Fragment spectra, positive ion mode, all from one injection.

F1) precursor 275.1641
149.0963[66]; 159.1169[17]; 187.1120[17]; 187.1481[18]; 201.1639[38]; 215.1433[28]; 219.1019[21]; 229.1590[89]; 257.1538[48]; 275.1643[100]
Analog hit: Terrecyclic Acid | C=C1C(=O)CC2C3CCC(C(=O)O)C12CC3(C)C | [M+H]+ | delta +26.0157 | +C2H2. Formula C17H22O3, [M+H]+. The link is tentative. Observed at 596 s.
Annotated peaks: 149.0963: C10H13O+; 159.1169: C12H15+; 187.1120: C13H15O+ (C4H8O2 lost); 187.1481: C14H19+ (C3H4O3 lost); 201.1639: C15H21+ (C2H2O3 lost); 215.1433: C15H19O+ (C2H4O2 lost); 219.1019: C13H15O3+ (C4H8 lost); 229.1590: C16H21O+ (CH2O2 lost); 257.1538: C17H21O2+ (H2O lost); 275.1643: precursor

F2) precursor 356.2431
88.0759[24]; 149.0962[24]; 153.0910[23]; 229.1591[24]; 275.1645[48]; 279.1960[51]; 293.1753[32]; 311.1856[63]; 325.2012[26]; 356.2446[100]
Ion formula C19H34NO5+; adduct and structure open. Observed at 597 s.
Annotated peaks: 149.0962: C10H13O+; 153.0910: C9H13O2+; 229.1591: C16H21O+; 275.1645: C17H23O3+ (C2H11NO2 lost); 279.1960: C17H27O3+ (C2H7NO2 lost); 293.1753: C17H25O4+ (C2H9NO lost); 311.1856: C17H27O5+ (C2H7N lost); 325.2012: C18H29O5+ (CH5N lost); 356.2446: precursor

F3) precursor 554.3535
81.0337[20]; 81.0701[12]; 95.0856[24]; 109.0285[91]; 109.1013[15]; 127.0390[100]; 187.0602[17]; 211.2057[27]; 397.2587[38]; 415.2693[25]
C26H52NO11+; most likely C26H48O11 as [M+NH4]+. No structure assigned. Observed at 599 s.
Annotated peaks: 81.0337: C5H5O+; 81.0701: C6H9+; 95.0856: C7H11+; 109.0285: C6H5O2+; 109.1013: C8H13+; 127.0390: C6H7O3+; 187.0602: C8H11O5+; 211.2057: C14H27O+

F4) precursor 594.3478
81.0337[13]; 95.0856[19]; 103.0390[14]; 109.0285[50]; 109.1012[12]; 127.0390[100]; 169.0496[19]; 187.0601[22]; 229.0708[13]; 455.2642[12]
C28H52NO12+; most likely C28H48O12 as [M+NH4]+. No structure assigned. Observed at 599 s.
Annotated peaks: 81.0337: C5H5O+; 95.0856: C7H11+; 103.0390: C4H7O3+; 109.0285: C6H5O2+; 109.1012: C8H13+; 127.0390: C6H7O3+; 169.0496: C8H9O4+; 187.0601: C8H11O5+; 229.0708: C10H13O6+

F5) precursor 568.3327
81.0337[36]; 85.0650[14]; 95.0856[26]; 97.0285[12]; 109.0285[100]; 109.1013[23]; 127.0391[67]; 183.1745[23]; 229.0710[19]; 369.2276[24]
C26H50NO12+; most likely C26H46O12 as [M+NH4]+. No structure assigned. Likely class: Saccharolipids. Observed at 600 s.
Annotated peaks: 81.0337: C5H5O+; 85.0650: C5H9O+; 95.0856: C7H11+; 97.0285: C5H5O2+; 109.0285: C6H5O2+; 109.1013: C8H13+; 127.0391: C6H7O3+; 183.1745: C12H23O+; 229.0710: C10H13O6+

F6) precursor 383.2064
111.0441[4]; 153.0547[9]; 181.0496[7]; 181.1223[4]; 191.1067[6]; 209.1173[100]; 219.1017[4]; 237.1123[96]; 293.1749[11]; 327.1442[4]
Best ion formula, uncertain: C20H31O7+. Observed at 601 s.
Annotated peaks: 111.0441: C6H7O2+; 153.0547: C8H9O3+; 181.0496: C9H9O4+; 191.1067: C12H15O2+; 209.1173: C12H17O3+; 237.1123: C13H17O4+; 293.1749: C17H25O4+ (C3H6O3 lost)

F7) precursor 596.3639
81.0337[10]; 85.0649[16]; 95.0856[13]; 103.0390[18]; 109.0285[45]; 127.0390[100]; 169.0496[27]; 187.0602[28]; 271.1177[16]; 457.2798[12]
C28H54NO12+; most likely C28H50O12 as [M+NH4]+. No structure assigned. Observed at 605 s.
Annotated peaks: 81.0337: C5H5O+; 85.0649: C5H9O+; 95.0856: C7H11+; 103.0390: C4H7O3+; 109.0285: C6H5O2+; 127.0390: C6H7O3+; 169.0496: C8H9O4+; 187.0602: C8H11O5+; 271.1177: C13H19O6+

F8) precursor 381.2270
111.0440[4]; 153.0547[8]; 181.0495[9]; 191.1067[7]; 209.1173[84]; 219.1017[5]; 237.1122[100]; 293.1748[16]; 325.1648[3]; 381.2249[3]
Best ion formula, uncertain: C21H33O6+. This ion alone may not settle the call. Observed at 606 s.
Annotated peaks: 153.0547: C8H9O3+; 181.0495: C9H9O4+; 191.1067: C12H15O2+; 209.1173: C12H17O3+; 219.1017: C13H15O3+; 237.1122: C13H17O4+; 293.1748: C17H25O4+ (C4H8O2 lost); 381.2249: precursor

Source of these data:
Source given for the study: Ocean Environmental Samples
MS platform: Q Exactive
Sample: method: Q Exactive LC-MS
Data set: 220420 PlumesBlooms EnvMetabOrbi
Repository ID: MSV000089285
